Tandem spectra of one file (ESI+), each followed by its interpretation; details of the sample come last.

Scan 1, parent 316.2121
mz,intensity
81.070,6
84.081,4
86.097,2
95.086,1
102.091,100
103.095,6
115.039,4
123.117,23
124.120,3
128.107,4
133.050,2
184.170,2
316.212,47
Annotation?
Ion C16H30NO5+, likely [M+H]+ of C16H29NO5; structure open. Confidence 0.92. Elutes at 1.8 min.
Peaks:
  81.070 C6H9+
  84.081 C5H10N+
  102.091 C5H12NO+
  115.039 C5H7O3+
  123.117 C9H15+
  128.107 C7H14NO+
  316.212 C16H30NO5+ precursor
Candidates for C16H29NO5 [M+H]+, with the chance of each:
  COC(=O)CCC(=O)OCCN1C(C)(C)CC(O)CC1(C)C, p=0.11
  CC1(C)CC(OC(=O)CCCC(=O)O)CC(C)(C)N1CCO (in silico), p=0.03
  COC(=O)CCC(=O)OC1CC(C)(C)N(CCO)C(C)(C)C1 (in silico), p=0.03
  something else, p=0.83

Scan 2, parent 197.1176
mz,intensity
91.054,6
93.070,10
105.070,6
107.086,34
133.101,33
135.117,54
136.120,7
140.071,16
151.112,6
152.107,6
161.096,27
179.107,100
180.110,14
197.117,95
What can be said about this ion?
[M+H]+ of Loliolide (C11H16O3); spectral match. O=C1C=C2C(C)(C)CC(O)CC2(C)O1 A positional isomer or stereoisomer could give the same spectrum. Elutes at 2.5 min.
Peaks:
  91.054 C7H7+
  93.070 C7H9+
  105.070 C8H9+
  107.086 C8H11+
  133.101 C10H13+
  135.117 C10H15+
  151.112 C10H15O+
  161.096 C11H13O+
  179.107 C11H15O2+
  197.117 C11H17O3+ precursor

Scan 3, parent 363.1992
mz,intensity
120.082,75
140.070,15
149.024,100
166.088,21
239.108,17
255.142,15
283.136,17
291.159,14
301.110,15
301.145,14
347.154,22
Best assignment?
Unknown. Elutes at 2.1 min.

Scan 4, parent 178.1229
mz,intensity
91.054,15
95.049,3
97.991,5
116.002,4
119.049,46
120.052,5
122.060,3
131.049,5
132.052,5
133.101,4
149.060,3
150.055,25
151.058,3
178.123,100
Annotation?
Composition C11H16NO+; not identified further. Confidence 0.96. Elutes at 2.3 min.
Peaks:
  91.054 C7H7+
  95.049 C6H7O+
  119.049 C8H7O+
  122.060 C7H8NO+
  133.101 C10H13+
  178.123 C11H16NO+ precursor

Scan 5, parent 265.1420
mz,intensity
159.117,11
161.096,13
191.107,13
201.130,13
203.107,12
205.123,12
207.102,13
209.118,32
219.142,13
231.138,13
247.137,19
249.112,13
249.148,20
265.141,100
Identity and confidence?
Composition C15H21O4+; not identified further. Confidence 1.00. Elutes at 2.7 min.
Peaks:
  159.117 C12H15+
  161.096 C11H13O+
  191.107 C12H15O2+
  203.107 C13H15O2+
  205.123 C13H17O2+
  207.102 C12H15O3+
  209.118 C12H17O3+
  249.112 C14H17O4+
  265.141 C15H21O4+ precursor
Candidates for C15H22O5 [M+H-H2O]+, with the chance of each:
  artemisinin, CC1CCC2C(C)C(=O)OC3OC4(C)CCC1C32OO4, p=0.23
  something else, p=0.77

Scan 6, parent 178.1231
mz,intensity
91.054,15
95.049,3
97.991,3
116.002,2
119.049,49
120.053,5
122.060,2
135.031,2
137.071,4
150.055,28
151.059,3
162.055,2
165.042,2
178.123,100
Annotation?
Composition C11H16NO+; not identified further. Confidence 0.96. Elutes at 1.9 min.
Peaks:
  91.054 C7H7+
  95.049 C6H7O+
  119.049 C8H7O+
  122.060 C7H8NO+
  178.123 C11H16NO+ precursor

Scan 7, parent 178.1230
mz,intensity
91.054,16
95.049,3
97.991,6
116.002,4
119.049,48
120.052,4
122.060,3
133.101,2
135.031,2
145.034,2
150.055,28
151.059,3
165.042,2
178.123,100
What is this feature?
Composition C11H16NO+; not identified further. Confidence 0.96. Elutes at 2.5 min.
Peaks:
  91.054 C7H7+
  95.049 C6H7O+
  119.049 C8H7O+
  122.060 C7H8NO+
  178.123 C11H16NO+ precursor

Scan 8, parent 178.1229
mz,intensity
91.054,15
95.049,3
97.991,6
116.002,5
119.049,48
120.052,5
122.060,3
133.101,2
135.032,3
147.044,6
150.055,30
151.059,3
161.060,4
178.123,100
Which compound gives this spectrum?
Composition C11H16NO+; not identified further. Confidence 0.96. Elutes at 2.6 min.
Peaks:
  91.054 C7H7+
  95.049 C6H7O+
  119.049 C8H7O+
  122.060 C7H8NO+
  133.101 C10H13+
  178.123 C11H16NO+ precursor

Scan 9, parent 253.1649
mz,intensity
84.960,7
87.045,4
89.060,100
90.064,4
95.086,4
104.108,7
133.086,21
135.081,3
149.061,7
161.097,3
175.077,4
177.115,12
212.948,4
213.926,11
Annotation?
Ion C11H25O6+, likely [M+H]+ of C11H24O6; structure open. Confidence 0.93. Elutes at 1.6 min.
Peaks:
  89.060 C4H9O2+
  133.086 C6H13O3+
Candidates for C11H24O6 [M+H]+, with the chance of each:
  2,5,8,11,14-Pentaoxahexadecan-16-ol, COCCOCCOCCOCCOCCO, p=0.16
  something else, p=0.84

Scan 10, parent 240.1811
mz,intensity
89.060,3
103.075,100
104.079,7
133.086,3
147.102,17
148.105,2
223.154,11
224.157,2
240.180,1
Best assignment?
[M+NH4]+ of C10H22O5: Tetraglyme, COCCOCCOCCOCCOC. Confidence 0.97. Elutes at 1.9 min.
Peaks:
  103.075 C5H11O2+ from *CCOCCOC
  147.102 C7H15O3+ from *CCOCCOCCOC
  223.154 C10H23O5+
  240.180 C10H26NO5+ precursor
Candidates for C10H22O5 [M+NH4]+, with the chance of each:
  Tetraglyme, COCCOCCOCCOCCOC, p=0.97
  something else, p=0.03

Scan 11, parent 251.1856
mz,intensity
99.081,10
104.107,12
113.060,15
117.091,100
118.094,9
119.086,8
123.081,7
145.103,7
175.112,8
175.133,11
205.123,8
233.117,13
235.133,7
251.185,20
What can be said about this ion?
Ion C12H27O5+, likely [M+H]+ of C12H26O5; structure open. Confidence 0.94. Elutes at 2.4 min.
Peaks:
  99.081 C6H11O+
  113.060 C6H9O2+
  117.091 C6H13O2+
  119.086 C9H11+
  123.081 C8H11O+
  175.133 C9H19O3+
  251.185 C12H27O5+ precursor
Candidates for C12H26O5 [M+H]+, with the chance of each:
  Tetrapropylene glycol, CC(O)COC(C)COC(C)COC(C)CO, p=0.16
  3-[3-[3-(3-hydroxypropoxy)propoxy]propoxy]propan-1-ol, OCCCOCCCOCCCOCCCO, p=0.07
  CC(O)COC(C)COCC(C)OCC(C)O, p=0.06
  CC(O)COCC(C)OC(C)COCC(C)O, p=0.04
  something else, p=0.67

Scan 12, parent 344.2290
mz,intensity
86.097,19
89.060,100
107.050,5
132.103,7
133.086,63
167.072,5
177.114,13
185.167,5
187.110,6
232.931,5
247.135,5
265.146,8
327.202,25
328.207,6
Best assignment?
[M+NH4]+ of C14H30O8: heptaethylene glycol, OCCOCCOCCOCCOCCOCCOCCO. Confidence 0.91. Elutes at 1.9 min.
Peaks:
  89.060 C4H9O2+ from *CCOCCO
  107.050 C7H7O+
  133.086 C6H13O3+ from *CCOCCOCCO
  327.202 C14H31O8+
Candidates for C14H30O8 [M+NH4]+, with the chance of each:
  heptaethylene glycol, OCCOCCOCCOCCOCCOCCOCCO, p=0.91
  something else, p=0.09

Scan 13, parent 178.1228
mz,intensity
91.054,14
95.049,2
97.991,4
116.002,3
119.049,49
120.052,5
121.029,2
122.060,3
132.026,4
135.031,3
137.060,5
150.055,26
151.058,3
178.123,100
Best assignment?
Composition C11H16NO+; not identified further. Confidence 0.96. Elutes at 2.1 min.
Peaks:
  91.054 C7H7+
  95.049 C6H7O+
  119.049 C8H7O+
  122.060 C7H8NO+
  178.123 C11H16NO+ precursor

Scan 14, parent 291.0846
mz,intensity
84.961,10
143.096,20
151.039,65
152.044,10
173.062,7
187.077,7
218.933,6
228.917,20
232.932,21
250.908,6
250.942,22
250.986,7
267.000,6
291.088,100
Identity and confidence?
No confident match or formula. Elutes at 1.7 min.

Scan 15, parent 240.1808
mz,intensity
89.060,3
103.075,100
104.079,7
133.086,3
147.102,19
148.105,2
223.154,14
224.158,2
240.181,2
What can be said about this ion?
[M+NH4]+ of C10H22O5: Tetraglyme, COCCOCCOCCOCCOC. Likely class: Organooxygen compounds. Confidence 0.97. Elutes at 2.0 min.
Peaks:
  103.075 C5H11O2+ from *CCOCCOC
  147.102 C7H15O3+ from *CCOCCOCCOC
  223.154 C10H23O5+
  240.181 C10H26NO5+ precursor
Candidates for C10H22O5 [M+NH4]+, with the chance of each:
  Tetraglyme, COCCOCCOCCOCCOC, p=0.97
  something else, p=0.03

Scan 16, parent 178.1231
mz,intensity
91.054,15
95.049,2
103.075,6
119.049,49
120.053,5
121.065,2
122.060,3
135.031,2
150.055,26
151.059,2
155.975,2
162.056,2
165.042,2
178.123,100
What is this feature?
Composition C11H16NO+; not identified further. Confidence 0.96. Elutes at 1.6 min.
Peaks:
  91.054 C7H7+
  95.049 C6H7O+
  119.049 C8H7O+
  122.060 C7H8NO+
  178.123 C11H16NO+ precursor

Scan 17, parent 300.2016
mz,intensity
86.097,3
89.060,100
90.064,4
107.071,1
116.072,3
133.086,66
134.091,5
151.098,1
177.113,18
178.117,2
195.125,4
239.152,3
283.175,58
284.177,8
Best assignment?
[M+NH4]+ of C12H26O7: Hexaethylene glycol, OCCOCCOCCOCCOCCOCCO. Confidence 0.94. Elutes at 1.6 min.
Peaks:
  89.060 C4H9O2+ from *CCOCCO
  133.086 C6H13O3+ from *CCOCCOCCO
  283.175 C12H27O7+
Candidates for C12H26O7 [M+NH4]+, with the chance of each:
  Hexaethylene glycol, OCCOCCOCCOCCOCCOCCO, p=0.94
  something else, p=0.06

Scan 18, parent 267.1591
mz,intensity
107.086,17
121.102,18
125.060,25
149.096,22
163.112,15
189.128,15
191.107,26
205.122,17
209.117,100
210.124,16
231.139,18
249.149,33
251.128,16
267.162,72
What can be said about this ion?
Not annotated. Elutes at 2.7 min.

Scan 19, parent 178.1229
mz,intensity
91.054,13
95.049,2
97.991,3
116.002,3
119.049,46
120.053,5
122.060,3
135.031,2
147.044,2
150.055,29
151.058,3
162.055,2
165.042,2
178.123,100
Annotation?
Composition C11H16NO+; not identified further. Confidence 0.96. Elutes at 2.0 min.
Peaks:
  91.054 C7H7+
  95.049 C6H7O+
  119.049 C8H7O+
  122.060 C7H8NO+
  178.123 C11H16NO+ precursor

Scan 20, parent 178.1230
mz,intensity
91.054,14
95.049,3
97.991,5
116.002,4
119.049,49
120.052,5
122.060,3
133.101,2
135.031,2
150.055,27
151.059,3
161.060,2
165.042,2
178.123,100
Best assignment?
Composition C11H16NO+; not identified further. Confidence 0.96. Elutes at 2.5 min.
Peaks:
  91.054 C7H7+
  95.049 C6H7O+
  119.049 C8H7O+
  122.060 C7H8NO+
  133.101 C10H13+
  178.123 C11H16NO+ precursor

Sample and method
Sample origin: Zea mays
Mass spectrometer: Q-Exactive
Preparation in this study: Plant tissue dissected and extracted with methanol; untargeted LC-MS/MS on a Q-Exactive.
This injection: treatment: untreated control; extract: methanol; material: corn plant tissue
Data set: Corn-Bacillus Interaction V
Keywords: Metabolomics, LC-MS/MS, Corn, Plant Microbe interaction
